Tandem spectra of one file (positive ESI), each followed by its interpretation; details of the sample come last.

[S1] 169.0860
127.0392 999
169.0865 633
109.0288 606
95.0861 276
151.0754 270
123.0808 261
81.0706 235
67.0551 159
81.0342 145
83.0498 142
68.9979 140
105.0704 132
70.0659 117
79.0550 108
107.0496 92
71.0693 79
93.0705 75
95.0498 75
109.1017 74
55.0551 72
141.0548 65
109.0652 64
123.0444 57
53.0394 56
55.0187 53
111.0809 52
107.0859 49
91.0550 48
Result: Ion C9H13O3+; neutral C9H12O3, RDBE 4; structure open. Energy setting: 27.5.
Annotated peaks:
- m/z 53.0394 C4H5+
- m/z 55.0187 C3H3O+
- m/z 55.0551 C4H7+
- m/z 67.0551 C5H7+
- m/z 68.9979 C3HO2+
- m/z 79.0550 C6H7+
- m/z 81.0342 C5H5O+
- m/z 81.0706 C6H9+
- m/z 83.0498 C5H7O+
- m/z 91.0550 C7H7+
- m/z 93.0705 C7H9+
- m/z 95.0498 C6H7O+
- m/z 95.0861 C7H11+
- m/z 105.0704 C8H9+
- m/z 107.0496 C7H7O+
- m/z 107.0859 C8H11+
- m/z 109.0288 C6H5O2+
- m/z 109.0652 C7H9O+
- m/z 111.0809 C7H11O+
- m/z 123.0444 C7H7O2+
- m/z 123.0808 C8H11O+
- m/z 127.0392 C6H7O3+
- m/z 141.0548 C7H9O3+
- m/z 151.0754 C9H11O2+
- m/z 169.0865 C9H13O3+ precursor

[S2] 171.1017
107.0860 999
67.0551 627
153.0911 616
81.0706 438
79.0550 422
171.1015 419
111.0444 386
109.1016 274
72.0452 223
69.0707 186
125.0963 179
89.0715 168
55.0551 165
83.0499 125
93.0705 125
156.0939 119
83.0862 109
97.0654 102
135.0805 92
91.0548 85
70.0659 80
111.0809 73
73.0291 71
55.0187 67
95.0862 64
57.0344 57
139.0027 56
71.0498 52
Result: Ion C9H15O3+, likely [M+H]+ of C9H14O3; structure open. Energy setting: 27.5.
Annotated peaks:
- m/z 55.0187 C3H3O+
- m/z 55.0551 C4H7+
- m/z 57.0344 C3H5O+
- m/z 67.0551 C5H7+
- m/z 69.0707 C5H9+
- m/z 71.0498 C4H7O+
- m/z 73.0291 C3H5O2+
- m/z 79.0550 C6H7+
- m/z 81.0706 C6H9+
- m/z 83.0499 C5H7O+
- m/z 83.0862 C6H11+
- m/z 91.0548 C7H7+
- m/z 93.0705 C7H9+
- m/z 95.0862 C7H11+
- m/z 97.0654 C6H9O+
- m/z 107.0860 C8H11+
- m/z 109.1016 C8H13+
- m/z 111.0444 C6H7O2+
- m/z 111.0809 C7H11O+
- m/z 125.0963 C8H13O+
- m/z 135.0805 C9H11O+
- m/z 153.0911 C9H13O2+
- m/z 171.1015 C9H15O3+ precursor

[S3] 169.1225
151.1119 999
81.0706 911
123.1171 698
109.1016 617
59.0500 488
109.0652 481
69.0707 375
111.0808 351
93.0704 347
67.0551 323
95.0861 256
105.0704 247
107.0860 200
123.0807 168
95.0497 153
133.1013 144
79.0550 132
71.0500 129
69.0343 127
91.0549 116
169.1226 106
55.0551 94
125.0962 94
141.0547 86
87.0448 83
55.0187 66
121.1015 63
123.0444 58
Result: Ion formula C10H17O2+; adduct and structure open. Energy setting: 27.5.
Annotated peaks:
- m/z 55.0187 C3H3O+
- m/z 55.0551 C4H7+
- m/z 59.0500 C3H7O+
- m/z 67.0551 C5H7+
- m/z 69.0343 C4H5O+
- m/z 69.0707 C5H9+
- m/z 71.0500 C4H7O+
- m/z 79.0550 C6H7+
- m/z 81.0706 C6H9+
- m/z 87.0448 C4H7O2+
- m/z 91.0549 C7H7+
- m/z 93.0704 C7H9+
- m/z 95.0497 C6H7O+
- m/z 95.0861 C7H11+
- m/z 105.0704 C8H9+
- m/z 107.0860 C8H11+
- m/z 109.0652 C7H9O+
- m/z 109.1016 C8H13+
- m/z 111.0808 C7H11O+
- m/z 121.1015 C9H13+
- m/z 123.0807 C8H11O+
- m/z 123.1171 C9H15+
- m/z 125.0962 C8H13O+
- m/z 133.1013 C10H13+
- m/z 151.1119 C10H15O+
- m/z 169.1226 C10H17O2+ precursor

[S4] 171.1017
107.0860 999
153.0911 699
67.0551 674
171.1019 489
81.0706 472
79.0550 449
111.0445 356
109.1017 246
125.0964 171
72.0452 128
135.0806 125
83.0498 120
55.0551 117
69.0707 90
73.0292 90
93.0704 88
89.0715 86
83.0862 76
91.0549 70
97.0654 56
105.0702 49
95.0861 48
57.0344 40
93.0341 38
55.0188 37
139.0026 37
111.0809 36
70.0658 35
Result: Ion C9H15O3+, likely [M+H]+ of C9H14O3; structure open. Energy setting: 27.5.
Annotated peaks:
- m/z 55.0551 C4H7+
- m/z 57.0344 C3H5O+
- m/z 67.0551 C5H7+
- m/z 69.0707 C5H9+
- m/z 73.0292 C3H5O2+
- m/z 79.0550 C6H7+
- m/z 81.0706 C6H9+
- m/z 83.0498 C5H7O+
- m/z 83.0862 C6H11+
- m/z 91.0549 C7H7+
- m/z 93.0704 C7H9+
- m/z 95.0861 C7H11+
- m/z 97.0654 C6H9O+
- m/z 105.0702 C8H9+
- m/z 107.0860 C8H11+
- m/z 109.1017 C8H13+
- m/z 111.0445 C6H7O2+
- m/z 125.0964 C8H13O+
- m/z 135.0806 C9H11O+
- m/z 153.0911 C9H13O2+
- m/z 171.1019 C9H15O3+ precursor

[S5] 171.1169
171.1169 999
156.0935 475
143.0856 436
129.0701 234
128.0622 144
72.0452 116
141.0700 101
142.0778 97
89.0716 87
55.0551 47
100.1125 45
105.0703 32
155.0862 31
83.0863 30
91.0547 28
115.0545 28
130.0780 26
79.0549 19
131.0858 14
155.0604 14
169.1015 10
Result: Ion formula C13H15+; adduct and structure open. Energy setting: 27.5.
Annotated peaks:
- m/z 55.0551 C4H7+
- m/z 83.0863 C6H11+
- m/z 91.0547 C7H7+
- m/z 105.0703 C8H9+
- m/z 115.0545 C9H7+
- m/z 128.0622 C10H8+•
- m/z 129.0701 C10H9+
- m/z 141.0700 C11H9+
- m/z 142.0778 C11H10+•
- m/z 143.0856 C11H11+
- m/z 155.0862 C12H11+
- m/z 156.0935 C12H12+•
- m/z 171.1169 C13H15+ precursor

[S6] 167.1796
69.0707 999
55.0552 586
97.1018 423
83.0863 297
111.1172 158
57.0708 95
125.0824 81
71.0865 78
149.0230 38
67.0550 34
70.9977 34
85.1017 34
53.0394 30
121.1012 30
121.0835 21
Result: Ion formula C12H23+; adduct and structure open. Energy setting: 27.5.
Annotated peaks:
- m/z 55.0552 C4H7+
- m/z 57.0708 C4H9+
- m/z 69.0707 C5H9+
- m/z 71.0865 C5H11+
- m/z 83.0863 C6H11+
- m/z 97.1018 C7H13+
- m/z 111.1172 C8H15+

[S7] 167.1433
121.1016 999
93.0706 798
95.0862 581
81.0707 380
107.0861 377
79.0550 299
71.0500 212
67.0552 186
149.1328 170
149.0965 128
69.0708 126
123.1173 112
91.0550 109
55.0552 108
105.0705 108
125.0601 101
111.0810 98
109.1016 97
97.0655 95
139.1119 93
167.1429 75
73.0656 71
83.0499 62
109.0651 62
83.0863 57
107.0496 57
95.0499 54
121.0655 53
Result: Ion formula C11H19O+; adduct and structure open. Energy setting: 27.5.
Annotated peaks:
- m/z 55.0552 C4H7+
- m/z 67.0552 C5H7+
- m/z 69.0708 C5H9+
- m/z 71.0500 C4H7O+
- m/z 73.0656 C4H9O+
- m/z 79.0550 C6H7+
- m/z 81.0707 C6H9+
- m/z 83.0499 C5H7O+
- m/z 83.0863 C6H11+
- m/z 91.0550 C7H7+
- m/z 93.0706 C7H9+
- m/z 95.0499 C6H7O+
- m/z 95.0862 C7H11+
- m/z 97.0655 C6H9O+
- m/z 105.0705 C8H9+
- m/z 107.0861 C8H11+
- m/z 109.0651 C7H9O+
- m/z 109.1016 C8H13+
- m/z 111.0810 C7H11O+
- m/z 121.1016 C9H13+
- m/z 123.1173 C9H15+
- m/z 139.1119 C9H15O+
- m/z 149.1328 C11H17+
- m/z 167.1429 C11H19O+ precursor

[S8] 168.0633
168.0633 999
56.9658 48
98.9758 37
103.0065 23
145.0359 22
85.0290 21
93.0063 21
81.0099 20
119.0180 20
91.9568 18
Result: Unassigned. Energy setting: 27.5.

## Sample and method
Study organism: Biancaea decapetala
Acquired on: Q Exactive
Project: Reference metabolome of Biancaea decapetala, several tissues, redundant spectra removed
